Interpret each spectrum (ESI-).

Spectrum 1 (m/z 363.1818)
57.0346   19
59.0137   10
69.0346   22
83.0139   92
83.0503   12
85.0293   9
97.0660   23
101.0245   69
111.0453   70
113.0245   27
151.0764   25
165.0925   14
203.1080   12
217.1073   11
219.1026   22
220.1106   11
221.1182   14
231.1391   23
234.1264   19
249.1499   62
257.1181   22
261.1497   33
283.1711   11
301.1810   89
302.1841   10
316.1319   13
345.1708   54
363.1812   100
Fragments: 301.1810 C19H25O3-, 83.0139 C4H3O2-. Composition C20H27O6-; not identified further. (p = 1.00). Collision energy 27.5.

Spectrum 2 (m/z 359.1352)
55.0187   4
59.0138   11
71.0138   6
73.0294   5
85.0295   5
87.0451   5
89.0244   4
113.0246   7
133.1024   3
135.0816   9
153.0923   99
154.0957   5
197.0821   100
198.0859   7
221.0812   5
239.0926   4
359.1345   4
Likely formula C16H24O9 ([M-H]-, ion C16H23O9-). (p = 0.98). Collision energy 27.5.

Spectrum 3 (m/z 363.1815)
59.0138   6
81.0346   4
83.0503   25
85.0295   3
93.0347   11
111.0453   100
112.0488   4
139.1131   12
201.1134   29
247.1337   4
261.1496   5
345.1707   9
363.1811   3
Peaks explained: 345.1707 C20H25O5-, 201.1134 C10H17O4-, 139.1131 C9H15O-, 111.0453 C6H7O2-, 93.0347 C6H5O-, 83.0503 C5H7O-. Composition C20H27O6-; not identified further. (p = 1.00). Collision energy 27.5.

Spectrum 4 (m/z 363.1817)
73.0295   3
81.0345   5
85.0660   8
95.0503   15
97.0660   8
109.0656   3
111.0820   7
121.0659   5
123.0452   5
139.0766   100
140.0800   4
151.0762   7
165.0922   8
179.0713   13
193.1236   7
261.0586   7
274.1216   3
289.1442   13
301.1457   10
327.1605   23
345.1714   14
Peaks explained: 345.1714 C20H25O5-, 327.1605 C20H23O4-, 139.0766 C8H11O2-, 95.0503 C6H7O-. Composition C20H27O6-; not identified further. (p = 1.00). Collision energy 27.5.

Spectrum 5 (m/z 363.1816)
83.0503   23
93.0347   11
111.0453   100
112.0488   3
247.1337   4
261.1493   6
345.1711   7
Peaks explained: 345.1711 C20H25O5-, 111.0453 C6H7O2-, 93.0347 C6H5O-, 83.0503 C5H7O-. Composition C20H27O6-; not identified further. (p = 1.00). Collision energy 27.5.

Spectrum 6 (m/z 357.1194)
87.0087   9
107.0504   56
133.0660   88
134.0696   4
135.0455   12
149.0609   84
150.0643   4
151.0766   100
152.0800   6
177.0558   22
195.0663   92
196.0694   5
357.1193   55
Main product ions: 195.0663 C10H11O4-, 151.0766 C9H11O2-, 149.0609 C9H9O2-, 133.0660 C9H9O-. Ion C16H21O9-; neutral C16H22O9, RDBE 6; structure open. Collision energy 27.5.

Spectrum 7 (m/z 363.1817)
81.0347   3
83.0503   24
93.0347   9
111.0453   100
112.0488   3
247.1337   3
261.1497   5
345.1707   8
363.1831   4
Peaks explained: 111.0453 C6H7O2-, 83.0503 C5H7O-. Composition C20H27O6-; not identified further. (p = 1.00). Collision energy 27.5.

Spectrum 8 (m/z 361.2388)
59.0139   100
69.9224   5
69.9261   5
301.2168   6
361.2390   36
Likely formula C22H34O4 ([M-H]-, ion C22H33O4-). (p = 0.94). Collision energy 27.5.
Structure candidates for C22H34O4 [M-H]-, most likely first: 0.13 CC(=O)OC1CC2(C)C(C)=CCCC2C(C)(CCC(C)=CC(=O)O)C1C | 0.04 CC(=O)OC(CC(C)=CC(=O)O)C1(C)C(C)CC=C2C1CCCC2(C)C | 0.03 CC(=O)OC(CC(C)=CC(=O)O)C1C(C)CC=C2C(C)(C)CCCC21C | 0.80 something else

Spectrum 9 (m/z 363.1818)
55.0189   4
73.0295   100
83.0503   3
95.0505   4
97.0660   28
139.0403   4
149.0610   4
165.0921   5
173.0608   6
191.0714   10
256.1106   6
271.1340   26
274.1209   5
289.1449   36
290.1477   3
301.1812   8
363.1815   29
Fragments: 289.1449 C17H21O4-, 73.0295 C3H5O2-. Composition C20H27O6-; not identified further. (p = 1.00). Collision energy 27.5.

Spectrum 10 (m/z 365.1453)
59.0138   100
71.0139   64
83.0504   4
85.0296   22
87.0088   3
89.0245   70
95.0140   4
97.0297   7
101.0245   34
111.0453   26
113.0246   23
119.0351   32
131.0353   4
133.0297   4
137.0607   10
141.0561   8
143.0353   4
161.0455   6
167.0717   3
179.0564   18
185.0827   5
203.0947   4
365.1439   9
Fragments: 89.0245 C3H5O3-, 59.0138 C2H3O2-. Composition C15H25O10-; not identified further. (p = 0.99). Collision energy 27.5.

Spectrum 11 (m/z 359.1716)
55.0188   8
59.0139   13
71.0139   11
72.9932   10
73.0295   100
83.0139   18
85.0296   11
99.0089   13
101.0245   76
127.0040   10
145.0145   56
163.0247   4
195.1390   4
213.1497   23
Fragments: 213.1497 C12H21O3-, 145.0145 C5H5O5-, 101.0245 C4H5O3-, 83.0139 C4H3O2-, 73.0295 C3H5O2-, 59.0139 C2H3O2-. Composition C17H27O8-; not identified further. (p = 1.00). Collision energy 27.5.

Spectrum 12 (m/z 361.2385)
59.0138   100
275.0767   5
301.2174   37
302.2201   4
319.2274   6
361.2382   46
Main product ions: 319.2274 C20H31O3-, 301.2174 C20H29O2-, 59.0138 C2H3O2-. Composition C22H33O4-; not identified further. Class: Prenol lipids. (p = 1.00). Collision energy 27.5.

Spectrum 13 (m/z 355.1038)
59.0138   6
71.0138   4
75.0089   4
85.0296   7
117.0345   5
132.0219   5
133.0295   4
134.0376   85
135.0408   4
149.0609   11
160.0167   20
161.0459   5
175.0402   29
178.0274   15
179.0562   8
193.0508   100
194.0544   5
Feruloyl Hexoside, COc1cc(C=CC(=O)OC2OC(CO)C(O)C(O)C2O)ccc1O or a close isomer (C16H20O9, [M-H]-). Class: Cinnamic acids and derivatives. (p = 0.91). Collision energy 27.5.
Structure candidates for C16H20O9 [M-H]-, most likely first: 0.40 Feruloyl Hexoside, COc1cc(C=CC(=O)OC2OC(CO)C(O)C(O)C2O)ccc1O | 0.60 something else

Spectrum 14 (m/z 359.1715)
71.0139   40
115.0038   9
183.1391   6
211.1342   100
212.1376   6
Best ion formula, uncertain: C17H27O8-. (p = 0.73). Collision energy 27.5.

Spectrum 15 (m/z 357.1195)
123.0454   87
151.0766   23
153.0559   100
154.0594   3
Main product ions: 153.0559 C8H9O3-, 151.0766 C9H11O2-, 123.0454 C7H7O2-. Likely formula C16H22O9 ([M-H]-, ion C16H21O9-). Class: Organooxygen compounds. (p = 0.97). Collision energy 27.5.

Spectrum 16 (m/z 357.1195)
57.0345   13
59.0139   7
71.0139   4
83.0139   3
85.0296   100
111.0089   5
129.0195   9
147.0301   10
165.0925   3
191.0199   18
Likely formula C16H22O9 ([M-H]-, ion C16H21O9-). (p = 0.98). Collision energy 27.5.

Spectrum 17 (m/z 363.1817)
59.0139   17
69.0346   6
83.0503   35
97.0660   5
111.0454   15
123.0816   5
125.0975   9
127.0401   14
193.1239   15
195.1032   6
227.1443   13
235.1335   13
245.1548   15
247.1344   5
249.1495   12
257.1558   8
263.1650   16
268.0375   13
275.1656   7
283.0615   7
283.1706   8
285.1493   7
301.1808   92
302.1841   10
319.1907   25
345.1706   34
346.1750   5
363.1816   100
Fragment formulas: 301.1808 C19H25O3-, 83.0503 C5H7O-. Composition C20H27O6-; not identified further. (p = 1.00). Collision energy 27.5.

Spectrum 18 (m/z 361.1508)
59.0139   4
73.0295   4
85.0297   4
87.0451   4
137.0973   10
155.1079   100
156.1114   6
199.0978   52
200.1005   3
Fragments: 199.0978 C10H15O4-, 155.1079 C9H15O2-, 137.0973 C9H13O-, 59.0139 C2H3O2-. Composition C16H25O9-; not identified further. (p = 1.00). Collision energy 27.5.

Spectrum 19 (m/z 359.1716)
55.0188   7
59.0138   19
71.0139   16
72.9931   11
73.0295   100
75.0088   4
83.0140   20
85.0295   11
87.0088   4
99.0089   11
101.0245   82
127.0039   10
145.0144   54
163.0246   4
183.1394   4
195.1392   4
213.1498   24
Composition C17H27O8-; not identified further. (p = 1.00). Collision energy 27.5.

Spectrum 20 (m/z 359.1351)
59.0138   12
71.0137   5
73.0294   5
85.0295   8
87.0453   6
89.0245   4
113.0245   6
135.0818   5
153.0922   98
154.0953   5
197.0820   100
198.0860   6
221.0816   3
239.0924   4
Fragments: 197.0820 C10H13O4-, 153.0922 C9H13O2-, 59.0138 C2H3O2-. Likely formula C16H24O9 ([M-H]-, ion C16H23O9-). (p = 0.98). Collision energy 27.5.

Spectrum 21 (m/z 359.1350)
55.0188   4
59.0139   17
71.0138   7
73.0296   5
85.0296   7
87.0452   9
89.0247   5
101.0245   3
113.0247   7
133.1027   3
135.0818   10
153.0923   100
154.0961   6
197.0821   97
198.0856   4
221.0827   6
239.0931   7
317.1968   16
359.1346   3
Likely formula C16H24O9 ([M-H]-, ion C16H23O9-). (p = 0.97). Collision energy 27.5.

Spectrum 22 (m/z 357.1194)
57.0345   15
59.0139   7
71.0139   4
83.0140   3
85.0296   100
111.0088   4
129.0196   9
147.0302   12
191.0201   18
Likely formula C16H22O9 ([M-H]-, ion C16H21O9-). (p = 0.98). Collision energy 27.5.

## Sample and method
Study organism: Leonurus japonicus
MS platform: Q Exactive
Data set: Reference metabolome of Leonurus japonicus, several tissues, redundant spectra removed
